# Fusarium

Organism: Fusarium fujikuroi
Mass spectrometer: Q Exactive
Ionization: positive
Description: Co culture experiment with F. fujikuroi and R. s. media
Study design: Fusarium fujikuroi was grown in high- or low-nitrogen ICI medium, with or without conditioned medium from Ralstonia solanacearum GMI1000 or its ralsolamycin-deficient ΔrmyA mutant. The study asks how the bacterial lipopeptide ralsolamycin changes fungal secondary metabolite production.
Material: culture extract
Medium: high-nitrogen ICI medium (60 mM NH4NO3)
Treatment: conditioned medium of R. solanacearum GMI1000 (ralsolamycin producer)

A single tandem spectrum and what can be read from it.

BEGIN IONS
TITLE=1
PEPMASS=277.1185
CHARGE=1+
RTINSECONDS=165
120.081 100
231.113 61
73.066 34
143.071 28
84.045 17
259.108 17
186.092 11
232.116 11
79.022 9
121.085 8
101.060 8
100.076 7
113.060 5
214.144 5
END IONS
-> C14H17N2O4+; most likely C14H16N2O4 as [M+H]+. No structure assigned.
Candidates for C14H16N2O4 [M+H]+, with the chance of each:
3-(5-benzyl-3,6-dioxopiperazin-2-yl)propanoic acid, O=C(O)CCC1NC(=O)C(Cc2ccccc2)NC1=O 42%
CN1C(=O)C(Cc2ccccc2)NC(=O)C1CC(=O)O 4%
none of these 54%
Assigned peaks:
73.066: C4H9O+
84.045: C4H6NO+
100.076: C5H10NO+
101.060: C5H9O2+
113.060: C6H9O2+
120.081: C8H10N+
186.092: C12H12NO+ (C2H5NO3 lost)
231.113: C13H15N2O2+ (CH2O2 lost)
259.108: C14H15N2O3+ (H2O lost)
